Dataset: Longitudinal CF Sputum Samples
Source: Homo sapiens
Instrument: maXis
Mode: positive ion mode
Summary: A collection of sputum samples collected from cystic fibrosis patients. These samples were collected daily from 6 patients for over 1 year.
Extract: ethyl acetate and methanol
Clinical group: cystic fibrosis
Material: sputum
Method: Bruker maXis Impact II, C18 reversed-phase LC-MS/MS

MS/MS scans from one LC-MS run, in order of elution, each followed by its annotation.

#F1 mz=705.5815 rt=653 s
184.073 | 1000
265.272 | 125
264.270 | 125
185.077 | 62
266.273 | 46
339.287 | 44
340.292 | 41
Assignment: Lipid SM 34:0;O2 (C39H81N2O6P, [M+H]+); chains and positions are not fixed. Estimated probability 0.96.

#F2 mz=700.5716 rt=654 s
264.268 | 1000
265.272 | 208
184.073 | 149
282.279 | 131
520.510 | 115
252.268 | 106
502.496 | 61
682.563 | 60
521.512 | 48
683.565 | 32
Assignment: Fragment formulas: 682.563 C40H76NO7+, 520.510 C34H66NO2+, 502.496 C34H64NO+, 282.279 C18H36NO+, 264.268 C18H34N+, 252.268 C17H34N+. [M+H]+ of HexCer 18:1;O2/16:0, C40H77NO8 (rule-based lipid annotation). Double-bond positions are not determined.

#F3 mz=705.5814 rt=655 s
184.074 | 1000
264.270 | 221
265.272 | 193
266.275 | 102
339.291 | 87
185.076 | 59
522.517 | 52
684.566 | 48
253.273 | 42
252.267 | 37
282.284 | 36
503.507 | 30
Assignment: Lipid SM 34:0;O2 (C39H81N2O6P, [M+H]+); chains and positions are not fixed. Estimated probability 0.94.

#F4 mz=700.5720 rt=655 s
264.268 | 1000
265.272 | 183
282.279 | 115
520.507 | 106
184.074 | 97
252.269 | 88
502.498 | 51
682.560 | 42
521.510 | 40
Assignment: Lipid: HexCer 18:1;O2/16:0 (C40H77NO8, [M+H]+).

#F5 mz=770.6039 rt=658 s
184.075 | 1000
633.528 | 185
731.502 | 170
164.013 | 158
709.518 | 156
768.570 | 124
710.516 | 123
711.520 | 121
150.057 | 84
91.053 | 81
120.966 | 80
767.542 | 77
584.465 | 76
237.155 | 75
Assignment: Level 3: PC O-36:3 | C44H84NO7P | [M+H]+. Sum composition; the individual chains are not resolved.

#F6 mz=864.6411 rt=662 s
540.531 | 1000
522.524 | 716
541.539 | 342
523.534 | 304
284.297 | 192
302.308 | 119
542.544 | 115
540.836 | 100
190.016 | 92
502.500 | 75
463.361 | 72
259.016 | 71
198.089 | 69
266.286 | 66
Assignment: Peaks explained: 540.531 C34H70NO3+, 522.524 C34H68NO2+, 502.500 C34H64NO+. Likely formula C46H89NO13 ([M+H]+, ion C46H90NO13+). Estimated probability 0.94.

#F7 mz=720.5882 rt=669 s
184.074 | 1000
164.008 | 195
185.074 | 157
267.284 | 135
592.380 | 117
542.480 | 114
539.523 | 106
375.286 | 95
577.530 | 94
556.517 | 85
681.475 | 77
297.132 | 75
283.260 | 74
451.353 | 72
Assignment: Fragment formulas: 577.530 C34H74O4P+, 451.353 C24H52O5P+, 375.286 C24H39O3+, 283.260 C18H35O2+. ether phosphatidylcholine; PC O-32:0; C40H82NO7P; [M+H]+. Sum composition; the individual chains are not resolved.

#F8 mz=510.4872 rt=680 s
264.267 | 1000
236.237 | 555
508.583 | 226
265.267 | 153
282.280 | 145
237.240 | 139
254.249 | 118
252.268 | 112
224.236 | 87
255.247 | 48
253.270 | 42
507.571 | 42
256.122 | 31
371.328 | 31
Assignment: Peaks explained: 282.280 C18H36NO+, 264.267 C18H34N+, 236.237 C16H30N+. Cer 32:1;O2, C32H63NO3, [M+H]+; ceramide by its class-specific fragments.

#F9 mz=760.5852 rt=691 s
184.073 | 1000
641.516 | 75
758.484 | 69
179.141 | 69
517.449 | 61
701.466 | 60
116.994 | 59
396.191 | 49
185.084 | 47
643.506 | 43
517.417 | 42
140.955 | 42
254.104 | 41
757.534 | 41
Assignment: phosphatidylcholine; PC 34:1; C42H82NO8P; [M+H]+. Only the total of carbons and double bonds is known.

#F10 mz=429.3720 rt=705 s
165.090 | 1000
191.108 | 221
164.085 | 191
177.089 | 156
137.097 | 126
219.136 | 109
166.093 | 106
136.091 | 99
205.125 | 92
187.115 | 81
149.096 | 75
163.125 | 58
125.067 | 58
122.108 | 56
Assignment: Assigned ions: 219.136 C14H19O2+, 191.108 C12H15O2+, 177.089 C11H13O2+, 165.090 C10H13O2+, 149.096 C10H13O+, 137.097 C9H13O+. Ion formula C29H49O2+; adduct and structure open. Estimated probability 0.98.

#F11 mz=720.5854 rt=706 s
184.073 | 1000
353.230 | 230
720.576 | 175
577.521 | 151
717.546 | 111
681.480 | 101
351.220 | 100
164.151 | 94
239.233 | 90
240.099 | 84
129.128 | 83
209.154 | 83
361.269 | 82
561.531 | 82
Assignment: [M+H]+ of PC O-32:0, C40H82NO7P (rule-based lipid annotation).

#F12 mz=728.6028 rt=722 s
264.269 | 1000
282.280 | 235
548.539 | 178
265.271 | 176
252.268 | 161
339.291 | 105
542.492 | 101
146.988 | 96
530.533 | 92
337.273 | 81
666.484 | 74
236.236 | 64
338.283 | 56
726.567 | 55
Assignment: Head-group and chain ions give hexosylceramide: HexCer 18:1;O2/18:0, C42H81NO8, [M+H]+.
